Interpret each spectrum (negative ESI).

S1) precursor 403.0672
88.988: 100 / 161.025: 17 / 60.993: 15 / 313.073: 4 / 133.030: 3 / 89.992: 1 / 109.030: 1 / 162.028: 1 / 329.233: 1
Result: Likely formula C19H16O10 ([M-H]-, ion C19H15O10-). (p = 0.75). Energy setting: 27.5.
Peak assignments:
161.025 C9H5O3-
88.988 C2HO4-
60.993 CHO3-

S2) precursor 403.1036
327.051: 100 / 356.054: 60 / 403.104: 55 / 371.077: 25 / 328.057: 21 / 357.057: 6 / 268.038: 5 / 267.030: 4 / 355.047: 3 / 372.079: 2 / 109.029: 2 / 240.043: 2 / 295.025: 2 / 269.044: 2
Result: Tentative composition C20H19O9-. (p = 0.86). Energy setting: 27.5.
Peak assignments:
403.104 C20H19O9- (precursor)
371.077 C19H15O8- (CH4O lost)
356.054 C18H12O8-•
327.051 C17H11O7- (C3H8O2 lost)

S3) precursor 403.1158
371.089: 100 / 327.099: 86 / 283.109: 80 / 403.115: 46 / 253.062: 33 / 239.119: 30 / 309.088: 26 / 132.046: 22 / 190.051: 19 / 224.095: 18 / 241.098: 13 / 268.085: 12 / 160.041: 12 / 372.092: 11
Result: Likely formula C19H20N2O8 ([M-H]-, ion C19H19N2O8-). (p = 0.92). Energy setting: 27.5.
Peak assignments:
403.115 C19H19N2O8- (precursor)
371.089 C18H15N2O7- (CH4O lost)
327.099 C17H15N2O5- (C2H4O3 lost)
309.088 C17H13N2O4- (C2H6O4 lost)
283.109 C16H15N2O3-
268.085 C15H12N2O3-•
253.062 C14H9N2O3-
241.098 C14H13N2O2-
239.119 C15H15N2O-
224.095 C14H12N2O-•
190.051 C10H8NO3-
160.041 C9H6NO2-
132.046 C8H6NO-

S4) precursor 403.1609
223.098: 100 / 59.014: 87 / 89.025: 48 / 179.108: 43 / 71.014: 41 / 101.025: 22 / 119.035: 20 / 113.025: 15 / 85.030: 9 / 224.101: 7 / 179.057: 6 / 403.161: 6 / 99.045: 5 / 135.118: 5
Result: Likely formula C18H28O10 ([M-H]-, ion C18H27O10-). (p = 0.99). Energy setting: 27.5.
Peak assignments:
403.161 C18H27O10- (precursor)
223.098 C12H15O4-
179.108 C11H15O2-
179.057 C6H11O6-
135.118 C10H15-
119.035 C4H7O4-
113.025 C5H5O3-
101.025 C4H5O3-
99.045 C5H7O2-
89.025 C3H5O3-
85.030 C4H5O2-
71.014 C3H3O2-
59.014 C2H3O2-

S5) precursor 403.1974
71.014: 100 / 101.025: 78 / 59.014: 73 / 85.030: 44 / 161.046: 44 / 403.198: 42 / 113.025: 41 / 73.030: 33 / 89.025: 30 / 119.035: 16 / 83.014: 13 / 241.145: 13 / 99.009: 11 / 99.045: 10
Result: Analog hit: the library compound | CC(O)C=CC1C(C)C(OC2OC(CO)C(O)C(O)C2O)C(O)CC1(C)C | [M-H]- | delta +13.9793 | +O -H2. 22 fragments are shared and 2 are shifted. Likely C19H32O9, observed as [M-H]-. Most simply CH2 oxidized to a carbonyl, position undetermined. The formula is firmer than the structure. Energy setting: 27.5.
Peak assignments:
403.198 C19H31O9- (precursor)
241.145 C13H21O4-
161.046 C6H9O5-
119.035 C4H7O4-
113.025 C5H5O3-
101.025 C4H5O3-
99.009 C4H3O3-
89.025 C3H5O3-
85.030 C4H5O2-
83.014 C4H3O2-
73.030 C3H5O2-
71.014 C3H3O2-
59.014 C2H3O2-
